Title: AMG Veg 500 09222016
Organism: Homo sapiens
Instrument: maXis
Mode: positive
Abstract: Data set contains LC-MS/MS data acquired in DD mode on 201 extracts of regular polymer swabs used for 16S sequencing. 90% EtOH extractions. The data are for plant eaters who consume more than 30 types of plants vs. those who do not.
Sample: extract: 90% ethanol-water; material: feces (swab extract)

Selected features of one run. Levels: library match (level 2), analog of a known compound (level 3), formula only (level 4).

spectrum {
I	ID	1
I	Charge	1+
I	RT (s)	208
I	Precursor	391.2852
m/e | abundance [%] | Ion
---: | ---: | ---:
107.085 | 14 | C8H11+
119.084 | 10 | C9H11+
121.102 | 11 | C9H13+
131.085 | 8 | C10H11+
133.102 | 9 | C10H13+
145.102 | 13 | C11H13+
147.117 | 12 | C11H15+
149.133 | 6 | C11H17+
157.101 | 7 | C12H13+
159.116 | 14 | C12H15+
161.132 | 14 | C12H17+
187.148 | 6 | C14H19+
201.164 | 10 | C15H21+
213.165 | 7 | 
215.181 | 38 | 
216.185 | 6 | 
233.191 | 8 | 
261.185 | 8 | C17H25O2+
309.259 | 17 | 
327.269 | 100 | C23H35O+
328.272 | 16 | 
337.253 | 18 | C24H33O+
355.264 | 61 | C24H35O2+
356.268 | 11 | 
371.260 | 9 | 
373.274 | 78 | C24H37O3+
374.279 | 16 | 
389.271 | 8 | 
}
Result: C24H38O4, [M+H]+: 12-Ketolithocholic acid or an isomer (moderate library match). C1(C(C)CCC(=O)O)CCC2C3CCC4CC(O)CCC4(C)C3CC(=O)C12C. Belongs to Lipids and lipid-like molecules / Steroids and steroid derivatives.

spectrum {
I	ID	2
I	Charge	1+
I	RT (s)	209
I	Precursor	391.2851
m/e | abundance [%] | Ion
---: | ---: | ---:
93.070 | 5 | 
95.085 | 6 | C7H11+
107.085 | 8 | C8H11+
119.086 | 8 | C9H11+
121.101 | 11 | C9H13+
131.085 | 7 | C10H11+
133.102 | 8 | C10H13+
145.102 | 9 | C11H13+
147.116 | 11 | C11H15+
149.133 | 8 | C11H17+
159.117 | 11 | C12H15+
161.133 | 8 | C12H17+
199.147 | 7 | 
201.165 | 8 | 
213.164 | 9 | C16H21+
215.179 | 30 | C16H23+
233.192 | 11 | 
261.185 | 7 | C17H25O2+
309.259 | 12 | C23H33+
327.269 | 100 | C23H35O+
328.273 | 21 | 
337.253 | 17 | C24H33O+
355.264 | 67 | C24H35O2+
356.268 | 13 | 
371.259 | 7 | 
373.274 | 84 | C24H37O3+
374.278 | 17 | 
389.271 | 9 | 
}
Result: Formula C24H38O4, ion [M+H]+. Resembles 12-Ketolithocholic acid (CC(CCC(=O)O)C1CCC2C3CCC4CC(O)CCC4(C)C3CC(=O)C12C) but not peak for peak; possibly an isomer. Class: Lipids and lipid-like molecules / Steroids and steroid derivatives.

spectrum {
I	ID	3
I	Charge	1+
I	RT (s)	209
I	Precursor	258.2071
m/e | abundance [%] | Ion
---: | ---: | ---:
86.096 | 84 | C5H12N+
87.099 | 4 | 
91.052 | 2 | 
95.087 | 2 | 
107.052 | 2 | 
109.098 | 2 | 
125.057 | 3 | 
127.112 | 21 | C8H15O+
130.081 | 2 | 
132.102 | 100 | C6H14NO2+
148.106 | 2 | 
150.113 | 4 | C6H16NO3+
161.129 | 4 | 
171.103 | 2 | 
200.134 | 2 | 
212.200 | 13 | C13H26NO+
213.210 | 2 | 
228.146 | 2 | 
228.919 | 2 | 
229.111 | 2 | 
230.248 | 4 | 
251.096 | 2 | 
254.152 | 4 | 
258.205 | 4 | C14H28NO3+ (precursor)
}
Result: C14H28NO3+; most likely C14H27NO3 as [M+H]+. No structure assigned. Likely class: Carboxylic acids and derivatives.
Chance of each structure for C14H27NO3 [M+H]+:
- 14% Leu-C8:0, CCCCCCCC(=O)NC(CC(C)C)C(=O)O
- 6% 3-methyl-2-(octanoylamino)pentanoic acid, CCCCCCCC(=O)NC(C(=O)O)C(C)CC (in silico)
- 80% none of these

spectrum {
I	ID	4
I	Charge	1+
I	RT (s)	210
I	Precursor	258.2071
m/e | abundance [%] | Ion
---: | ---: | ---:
83.086 | 3 | 
86.096 | 100 | C5H12N+
109.102 | 4 | C8H13+
113.025 | 2 | 
127.112 | 11 | C8H15O+
131.084 | 3 | 
132.101 | 79 | C6H14NO2+
133.103 | 10 | 
161.136 | 2 | 
180.936 | 3 | 
212.203 | 4 | 
213.205 | 3 | 
223.055 | 3 | 
229.171 | 3 | 
240.197 | 5 | 
258.205 | 4 | C14H28NO3+ (precursor)
}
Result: C14H28NO3+; most likely C14H27NO3 as [M+H]+. No structure assigned. Likely class: Carboxylic acids and derivatives.
Chance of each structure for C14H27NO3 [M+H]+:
- 14% Leu-C8:0, CCCCCCCC(=O)NC(CC(C)C)C(=O)O
- 6% 3-methyl-2-(octanoylamino)pentanoic acid, CCCCCCCC(=O)NC(C(=O)O)C(C)CC (in silico)
- 80% none of these

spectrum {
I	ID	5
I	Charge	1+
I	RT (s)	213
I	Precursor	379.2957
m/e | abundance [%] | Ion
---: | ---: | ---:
81.070 | 4 | 
95.085 | 4 | C7H11+
117.071 | 3 | 
123.117 | 3 | 
128.063 | 3 | 
129.069 | 4 | 
135.082 | 3 | 
143.086 | 3 | 
147.080 | 9 | C10H11O+
151.076 | 3 | 
157.102 | 4 | 
161.097 | 5 | C11H13O+
163.076 | 5 | C10H11O2+
175.075 | 5 | C11H11O2+
175.113 | 5 | 
185.095 | 4 | C13H13O+
189.091 | 3 | 
199.111 | 2 | 
245.186 | 5 | C12H25N2O3+
255.174 | 3 | 
273.187 | 8 | 
290.211 | 4 | C18H28NO2+
344.258 | 16 | C22H34NO2+
345.258 | 3 | 
361.285 | 100 | C22H37N2O2+
362.289 | 19 | 
363.289 | 2 | 
379.295 | 45 | C22H39N2O3+ (precursor)
}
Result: C22H39N2O3+; most likely C22H38N2O3 as [M+H]+. No structure assigned.

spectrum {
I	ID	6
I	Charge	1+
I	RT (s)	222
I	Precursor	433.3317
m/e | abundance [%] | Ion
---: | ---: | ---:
81.070 | 38 | C6H9+
93.070 | 14 | C7H9+
95.086 | 19 | C7H11+
107.085 | 18 | C8H11+
109.100 | 14 | C8H13+
119.086 | 21 | C9H11+
121.101 | 18 | C9H13+
145.099 | 15 | 
147.116 | 23 | C11H15+
157.101 | 15 | C12H13+
161.133 | 17 | C12H17+
177.166 | 14 | 
213.165 | 19 | C16H21+
229.162 | 17 | 
257.188 | 14 | 
271.205 | 18 | C19H27O+
285.187 | 35 | 
287.200 | 20 | C19H27O2+
315.051 | 28 | 
379.299 | 38 | C27H39O+
395.297 | 19 | 
397.310 | 100 | C27H41O2+
398.311 | 20 | 
413.304 | 70 | 
415.323 | 79 | 
416.328 | 31 | 
431.313 | 15 | 
433.328 | 60 | C27H45O4+ (precursor)
}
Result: Ion formula C27H45O4+; adduct and structure open.

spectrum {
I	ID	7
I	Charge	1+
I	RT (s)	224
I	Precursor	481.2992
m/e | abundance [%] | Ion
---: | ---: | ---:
79.054 | 3 | C6H7+
81.069 | 2 | 
91.055 | 2 | C7H7+
93.069 | 3 | C7H9+
97.065 | 28 | C6H9O+
107.087 | 3 | 
109.064 | 25 | C7H9O+
109.100 | 4 | 
119.087 | 4 | 
123.080 | 5 | C8H11O+
129.071 | 3 | 
135.116 | 4 | C10H15+
145.100 | 3 | C11H13+
147.118 | 3 | C11H15+
149.097 | 6 | C10H13O+
149.130 | 3 | 
159.119 | 3 | 
162.116 | 3 | 
163.111 | 3 | C11H15O+
185.136 | 4 | C11H21S+
299.256 | 10 | 
300.263 | 3 | 
383.332 | 41 | C27H43O+
384.336 | 8 | 
401.340 | 5 | C27H45O2+
461.323 | 3 | 
479.337 | 3 | 
481.301 | 100 | C27H45O5S+ (precursor)
}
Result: C27H45O5S+; most likely C27H44O5S as [M+H]+. No structure assigned. Likely class: Steroids and steroid derivatives.

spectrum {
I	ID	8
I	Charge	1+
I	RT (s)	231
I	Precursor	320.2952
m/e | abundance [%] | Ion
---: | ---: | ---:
80.049 | 13 | C5H6N+
83.084 | 1 | 
142.080 | 1 | 
163.116 | 1 | 
165.089 | 1 | 
171.143 | 1 | 
320.296 | 100 | C21H38NO+ (precursor)
}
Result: Ion formula C21H38NO+; adduct and structure open. Likely class: Pyridines and derivatives.

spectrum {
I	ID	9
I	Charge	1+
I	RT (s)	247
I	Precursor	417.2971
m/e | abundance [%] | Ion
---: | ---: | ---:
81.069 | 14 | C6H9+
95.086 | 15 | C7H11+
97.100 | 17 | C7H13+
106.050 | 62 | C3H8NO3+
107.084 | 14 | C8H11+
116.034 | 16 | C4H6NO3+
121.100 | 10 | C9H13+
131.086 | 8 | C10H11+
135.115 | 11 | 
145.061 | 74 | C5H9N2O3+
161.132 | 13 | C12H17+
163.070 | 40 | C5H11N2O4+
237.185 | 9 | C15H25O2+
237.223 | 32 | 
255.210 | 10 | C19H27+
266.250 | 27 | 
271.207 | 37 | 
272.209 | 18 | 
273.222 | 13 | C19H29O+
284.259 | 18 | C17H34NO2+
312.254 | 100 | C18H34NO3+
313.254 | 13 | 
369.312 | 10 | 
381.272 | 27 | 
397.313 | 12 | 
399.285 | 57 | C21H39N2O5+
400.275 | 9 | 
415.338 | 38 | 
}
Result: C21H41N2O6+; most likely C21H40N2O6 as [M+H]+. No structure assigned. Likely class: Carboxylic acids and derivatives.
Chance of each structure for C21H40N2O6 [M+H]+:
- 15% CCCCCCCCCCCCCC(O)CC(=O)NCC(=O)NC(CO)C(=O)O (in silico)
- 6% CC(C)CCCCCCCCCCC(O)CC(=O)NCC(=O)NC(CO)C(=O)O (in silico)
- 79% none of these

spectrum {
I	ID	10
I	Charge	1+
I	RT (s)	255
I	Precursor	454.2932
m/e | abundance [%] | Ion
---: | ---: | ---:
89.061 | 2 | 
93.069 | 2 | 
95.084 | 4 | 
135.114 | 4 | 
155.011 | 3 | 
198.056 | 3 | 
282.276 | 7 | 
313.273 | 100 | C19H37O3+
314.278 | 14 | 
393.242 | 4 | 
436.283 | 5 | C21H43NO6P+
451.302 | 3 | 
454.288 | 8 | C21H45NO7P+ (precursor)
}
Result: Lipid: LPE 16:0 (C21H44NO7P, [M+H]+). The spectrum gives chain length, not branching or attachment site.

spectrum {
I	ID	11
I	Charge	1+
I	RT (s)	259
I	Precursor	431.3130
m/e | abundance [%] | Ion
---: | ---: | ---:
95.086 | 9 | C7H11+
100.038 | 6 | C4H6NO2+
106.049 | 54 | C3H8NO3+
107.084 | 8 | C8H11+
109.065 | 6 | C7H9O+
116.034 | 14 | C4H6NO3+
123.080 | 5 | C8H11O+
145.062 | 70 | C5H9N2O3+
145.100 | 9 | 
149.097 | 37 | 
150.102 | 9 | 
151.075 | 15 | C9H11O2+
161.132 | 8 | C12H17+
163.072 | 39 | C5H11N2O4+
189.131 | 18 | 
205.120 | 7 | 
233.227 | 7 | C17H29+
251.236 | 19 | C17H31O+
271.203 | 11 | 
280.263 | 22 | C18H34NO+
298.275 | 20 | 
308.254 | 6 | 
326.269 | 100 | C19H36NO3+
327.276 | 6 | 
395.294 | 24 | 
413.302 | 45 | C22H41N2O5+
414.300 | 9 | 
429.327 | 7 | 
}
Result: C22H43N2O6+; most likely C22H42N2O6 as [M+H]+. No structure assigned. Likely class: Carboxylic acids and derivatives.
Chance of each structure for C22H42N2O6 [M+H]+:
- 46% N-3-hydroxy-13-methyl-hexadecanoyl glycyl-serine, CC(C)CCCCCCCCCCCC(O)CC(=O)NCC(=O)NC(CO)C(=O)O
- 4% CCCCCCCCCCCCCCC(O)CC(=O)NCC(=O)NC(CO)C(=O)O (in silico)
- 50% none of these

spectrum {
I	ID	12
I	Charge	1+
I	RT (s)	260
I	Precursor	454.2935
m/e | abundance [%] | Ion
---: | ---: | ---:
155.010 | 3 | 
198.053 | 2 | 
216.064 | 5 | C5H15NO6P+
282.280 | 10 | C18H36NO+
313.274 | 100 | C19H37O3+
314.278 | 15 | 
393.240 | 6 | C19H38O6P+
436.281 | 4 | C21H43NO6P+
454.294 | 7 | C21H45NO7P+ (precursor)
}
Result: [M+H]+ of LPE 16:0, C21H44NO7P (rule-based lipid annotation).

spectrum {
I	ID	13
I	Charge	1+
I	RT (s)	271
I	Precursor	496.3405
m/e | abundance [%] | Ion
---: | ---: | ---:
85.100 | 2 | 
86.096 | 15 | C5H12N+
89.059 | 4 | 
98.984 | 3 | 
104.106 | 46 | C5H14NO+
121.064 | 2 | 
125.000 | 22 | C2H6O4P+
133.085 | 2 | 
184.074 | 91 | C5H15NO4P+
185.077 | 6 | 
478.328 | 7 | C24H49NO6P+
496.340 | 100 | C24H51NO7P+ (precursor)
}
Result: LPC 16:0, C24H50NO7P, [M+H]+; lysophosphatidylcholine by its class-specific fragments.

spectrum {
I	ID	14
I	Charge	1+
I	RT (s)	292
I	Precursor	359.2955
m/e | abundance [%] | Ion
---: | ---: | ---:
81.069 | 13 | C6H9+
95.085 | 21 | C7H11+
107.086 | 8 | C8H11+
109.101 | 15 | C8H13+
119.085 | 6 | 
121.101 | 18 | C9H13+
123.117 | 8 | C9H15+
135.117 | 23 | C10H15+
149.132 | 21 | C11H17+
151.111 | 7 | C10H15O+
163.149 | 13 | 
167.107 | 5 | C10H15O2+
177.162 | 9 | 
181.123 | 9 | C11H17O2+
189.163 | 5 | C14H21+
191.178 | 7 | C14H23+
195.139 | 13 | C12H19O2+
203.179 | 6 | C15H23+
209.154 | 8 | C13H21O2+
217.194 | 6 | C16H25+
223.170 | 8 | 
231.213 | 6 | 
235.169 | 5 | C15H23O2+
249.186 | 11 | C16H25O2+
263.201 | 10 | C17H27O2+
323.273 | 17 | C24H35+
341.285 | 15 | C24H37O+
359.295 | 100 | C24H39O2+ (precursor)
}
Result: Putatively Lithocholic acid (C24H40O3, [M+H-H2O]+): CC(CCC(=O)O)C1CCC2C3CCC4CC(O)CCC4(C)C3CCC12C. Compound class: Lipids and lipid-like molecules > Steroids and steroid derivatives.

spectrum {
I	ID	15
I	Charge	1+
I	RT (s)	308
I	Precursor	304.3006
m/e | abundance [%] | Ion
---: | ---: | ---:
91.054 | 45 | C7H7+
92.057 | 2 | 
212.238 | 17 | C14H30N+
213.240 | 2 | 
302.306 | 1 | 
304.300 | 100 | C21H38N+ (precursor)
}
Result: [M]+ of C21H38N: Benzododecinium, CCCCCCCCCCCC[N+](C)(C)Cc1ccccc1, or an isomer much like it. Likely class: Benzene and substituted derivatives.
Chance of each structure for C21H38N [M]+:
- 93% Benzododecinium, CCCCCCCCCCCC[N+](C)(C)Cc1ccccc1
- 7% none of these

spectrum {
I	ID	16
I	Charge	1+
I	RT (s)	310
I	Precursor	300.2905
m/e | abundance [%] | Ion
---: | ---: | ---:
79.052 | 7 | 
81.070 | 10 | C6H9+
83.085 | 14 | C6H11+
95.085 | 13 | C7H11+
97.101 | 15 | C7H13+
109.101 | 7 | C8H13+
111.117 | 9 | C8H15+
121.099 | 4 | 
123.117 | 11 | C9H15+
125.131 | 7 | C9H17+
127.110 | 5 | 
139.145 | 4 | 
141.127 | 32 | C9H17O+
151.115 | 4 | 
151.148 | 4 | 
175.152 | 3 | 
193.159 | 5 | 
235.245 | 5 | 
240.241 | 3 | 
245.224 | 9 | 
252.268 | 7 | C17H34N+
253.254 | 20 | 
263.235 | 9 | 
264.269 | 6 | C18H34N+
281.251 | 12 | 
282.280 | 100 | C18H36NO+
283.284 | 27 | 
300.294 | 4 | 
}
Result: Ion formula C18H38NO2+; adduct and structure open. Possibly formed in the source.

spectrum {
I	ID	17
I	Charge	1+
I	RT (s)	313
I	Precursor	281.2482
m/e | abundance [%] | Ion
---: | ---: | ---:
79.053 | 18 | C6H7+
81.069 | 54 | 
83.085 | 50 | C6H11+
85.063 | 7 | 
93.068 | 8 | 
95.086 | 35 | C7H11+
97.101 | 22 | C7H13+
107.084 | 6 | 
109.100 | 16 | C8H13+
111.117 | 8 | C8H15+
121.102 | 13 | 
123.117 | 27 | C9H15+
125.132 | 8 | C9H17+
133.100 | 18 | 
135.116 | 20 | C10H15+
137.134 | 6 | 
141.127 | 100 | C9H17O+
142.126 | 10 | 
147.115 | 9 | 
149.134 | 7 | 
151.112 | 9 | C10H15O+
161.131 | 6 | 
235.240 | 18 | 
245.226 | 9 | C18H29+
252.268 | 10 | 
253.256 | 14 | 
263.239 | 6 | 
281.251 | 21 | 
}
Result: Ion formula C18H33O2+; adduct and structure open. This ion alone may not settle the call.

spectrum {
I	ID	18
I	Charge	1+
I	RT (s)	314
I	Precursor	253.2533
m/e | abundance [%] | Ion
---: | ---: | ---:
81.069 | 23 | C6H9+
83.085 | 5 | C6H11+
95.084 | 30 | 
97.100 | 17 | C7H13+
109.101 | 13 | C8H13+
110.099 | 6 | 
111.114 | 7 | 
123.121 | 23 | 
125.130 | 5 | 
141.127 | 100 | C9H17O+
183.173 | 4 | 
194.150 | 4 | 
235.238 | 19 | 
253.253 | 59 | C17H33O+ (precursor)
}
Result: Ion formula C17H33O+; adduct and structure open. Possibly formed in the source.

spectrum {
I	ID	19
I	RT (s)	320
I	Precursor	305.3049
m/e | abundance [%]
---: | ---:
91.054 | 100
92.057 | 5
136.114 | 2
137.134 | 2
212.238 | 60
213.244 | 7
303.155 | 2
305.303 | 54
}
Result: Unknown.

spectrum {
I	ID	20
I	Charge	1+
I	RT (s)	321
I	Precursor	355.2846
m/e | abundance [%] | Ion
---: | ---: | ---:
76.037 | 12 | 
79.054 | 18 | C6H7+
81.069 | 43 | C6H9+
83.084 | 26 | 
91.055 | 26 | C7H7+
93.070 | 13 | C7H9+
95.085 | 45 | C7H11+
97.101 | 11 | C7H13+
107.083 | 17 | 
109.100 | 27 | C8H13+
119.086 | 10 | C9H11+
121.101 | 25 | C9H13+
123.116 | 23 | 
133.099 | 12 | 
135.119 | 11 | 
137.132 | 12 | C10H17+
147.117 | 26 | C11H15+
149.135 | 17 | 
151.147 | 12 | C11H19+
161.133 | 30 | C12H17+
177.162 | 12 | 
181.160 | 13 | C12H21O+
245.226 | 67 | C18H29+
263.236 | 100 | C18H31O+
264.240 | 23 | 
337.275 | 39 | C21H37O3+
338.279 | 26 | 
355.279 | 25 | 
}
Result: C21H39O4+; most likely C21H38O4 as [M+H]+. No structure assigned. Likely class: Fatty Acyls.

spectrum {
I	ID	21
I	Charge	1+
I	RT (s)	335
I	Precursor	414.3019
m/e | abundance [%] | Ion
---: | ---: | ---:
76.039 | 100 | C2H6NO2+
81.069 | 29 | C6H9+
85.064 | 21 | 
95.085 | 9 | C7H11+
97.100 | 10 | C7H13+
107.086 | 9 | C8H11+
109.102 | 13 | 
119.084 | 10 | 
121.101 | 16 | C9H13+
131.086 | 14 | C10H11+
133.100 | 24 | C10H13+
135.115 | 15 | 
145.099 | 17 | 
147.115 | 14 | 
157.102 | 20 | 
159.119 | 10 | 
161.132 | 10 | C12H17+
201.160 | 9 | 
215.182 | 13 | 
227.177 | 8 | 
233.228 | 16 | 
235.243 | 8 | C17H31+
283.260 | 15 | 
321.258 | 77 | C24H33+
322.270 | 8 | 
339.269 | 97 | C24H35O+
340.271 | 16 | 
414.299 | 69 | C26H40NO3+ (precursor)
}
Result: Ion formula C26H40NO3+; adduct and structure open. Likely class: Steroids and steroid derivatives.
Chance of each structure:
- 17% CC(CCC(=O)NCC(=O)O)C1CCC2C3CC=C4CC(O)CCC4(C)C3CCC12C as [M+H-H2O]+
- 9% Glycohyodeoxycholic acid, CC(CCC(=O)NCC(=O)O)C1CCC2C3CC(O)C4CC(O)CCC4(C)C3CCC12C as [M+H-2H2O]+
- 6% Glycoursodeoxycholic acid, CC(CCC(=O)NCC(=O)O)C1CCC2C3C(O)CC4CC(O)CCC4(C)C3CCC12C as [M+H-2H2O]+
- 4% glycodeoxycholic acid, CC(CCC(=O)NCC(=O)O)C1CCC2C3CCC4CC(O)CCC4(C)C3CC(O)C12C as [M+H-2H2O]+
- 64% none of these

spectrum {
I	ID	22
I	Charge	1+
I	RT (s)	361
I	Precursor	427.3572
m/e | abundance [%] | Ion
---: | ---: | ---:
83.085 | 9 | C6H11+
95.086 | 4 | C7H11+
97.102 | 8 | C7H13+
105.070 | 5 | C8H9+
107.086 | 7 | C8H11+
109.101 | 5 | C8H13+
119.085 | 4 | C9H11+
121.101 | 5 | C9H13+
137.097 | 6 | C9H13O+
149.098 | 16 | 
151.075 | 7 | C9H11O2+
157.100 | 4 | 
163.113 | 10 | C11H15O+
165.091 | 100 | C10H13O2+
166.093 | 8 | 
177.087 | 9 | 
177.127 | 4 | 
187.112 | 4 | C13H15O+
191.105 | 5 | 
203.106 | 12 | C13H15O2+
205.123 | 14 | C13H17O2+
275.203 | 5 | 
289.222 | 4 | 
322.305 | 5 | 
345.279 | 4 | C23H37O2+
399.324 | 4 | 
425.287 | 4 | 
427.353 | 39 | C29H47O2+ (precursor)
}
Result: Ion formula C29H47O2+; adduct and structure open. Likely class: Prenol lipids.
Chance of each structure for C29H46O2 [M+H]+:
- 48% CC(C)=CCCC(C)=CCCC(C)CCCC1(C)CCc2c(C)c(O)c(C)c(C)c2O1
- 52% none of these
